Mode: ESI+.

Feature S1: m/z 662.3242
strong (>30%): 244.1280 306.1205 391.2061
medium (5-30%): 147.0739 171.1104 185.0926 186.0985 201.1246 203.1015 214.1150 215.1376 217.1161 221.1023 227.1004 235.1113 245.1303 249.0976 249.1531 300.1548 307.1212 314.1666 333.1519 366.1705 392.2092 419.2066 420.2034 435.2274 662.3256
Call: Ion C29H44N9O9+, likely [M+H]+ of C29H43N9O9; structure open. Likely class: Polypeptides. It comes off at 2.6 min.
Peaks: 662.3256 precursor | 249.1531 C9H21N4O4+ | 235.1113 C17H15O+ | 201.1246 C9H17N2O3+ | 186.0985 C6H12N5O2+ | 185.0926 C8H13N2O3+
Candidates for C29H43N9O9 [M+H]+, with the chance of each: CC(C)CC(NC(=O)CNC(=O)C(Cc1cnc[nH]1)NC(=O)C1CCC(=O)N1)C(=O)N1CCCC1C(=O)NC(CCC(N)=O)C(=O)O (in silico), p=0.12 | CCC(C)C(NC(=O)CNC(=O)C(Cc1cnc[nH]1)NC(=O)C1CCC(=O)N1)C(=O)N1CCCC1C(=O)NC(CCC(N)=O)C(=O)O (in silico), p=0.09 | not listed, p=0.79

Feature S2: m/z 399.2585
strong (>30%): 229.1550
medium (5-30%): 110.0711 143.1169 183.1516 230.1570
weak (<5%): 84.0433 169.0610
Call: Ion C19H35N4O5+, likely [M+H]+ of C19H34N4O5; structure open. It comes off at 2.9 min.
Peaks: 229.1550 C11H21N2O3+ | 169.0610 C7H9N2O3+ | 143.1169 C7H15N2O+ | 110.0711 C5H8N3+ | 84.0433 C4H6NO+
Candidates for C19H34N4O5 [M+H]+, with the chance of each: CCC(C)C(NC(=O)C1CCCN1C(=O)C(NC(=O)C(C)N)C(C)C)C(=O)O, p=0.18 | not listed, p=0.82

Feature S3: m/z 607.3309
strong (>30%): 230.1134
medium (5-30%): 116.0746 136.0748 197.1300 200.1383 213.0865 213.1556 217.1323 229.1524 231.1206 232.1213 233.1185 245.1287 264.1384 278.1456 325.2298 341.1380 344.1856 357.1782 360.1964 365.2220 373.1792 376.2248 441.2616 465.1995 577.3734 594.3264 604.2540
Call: Formula C35H39FN8O ([M+H]+), rings plus double bonds: 20. No structure assigned. It comes off at 4.0 min.
Peaks: 465.1995 C26H22FN8+ | 341.1380 C21H17N4O+ | 233.1185 C12H14FN4+ | 232.1213 C11H14N5O+ | 231.1206 C15H16FO+ | 213.0865 C10H9N6+

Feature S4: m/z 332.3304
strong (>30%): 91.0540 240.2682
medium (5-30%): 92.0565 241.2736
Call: [M]+ of C23H42N: Benzyl-dimethyl-tetradecylammonium, CCCCCCCCCCCCCC[N+](C)(C)Cc1ccccc1, or an isomer much like it. Likely class: Benzene and substituted derivatives. It comes off at 7.4 min.
Peaks: 240.2682 C16H34N+ | 91.0540 C7H7+
Candidates for C23H42N [M]+, with the chance of each: Benzyl-dimethyl-tetradecylammonium, CCCCCCCCCCCCCC[N+](C)(C)Cc1ccccc1, p=0.96 | not listed, p=0.04

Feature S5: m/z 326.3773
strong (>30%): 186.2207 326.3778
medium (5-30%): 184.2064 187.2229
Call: [M]+ of C22H48N: Didecyl-dimethylammonium, CCCCCCCCCC[N+](C)(C)CCCCCCCCCC, or an isomer much like it. Likely class: Organonitrogen compounds. It comes off at 7.9 min.
Peaks: 326.3778 precursor | 186.2207 C12H28N+ | 184.2064 C12H26N+
Candidates for C22H48N [M]+, with the chance of each: Didecyl-dimethylammonium, CCCCCCCCCC[N+](C)(C)CCCCCCCCCC, p=0.96 | not listed, p=0.04

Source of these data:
Mass spectrometer: maXis
Setting: bioreactor
Time: 6 h
Project: Bile Acid Bioreactor Samples
Tags: Bile Acids
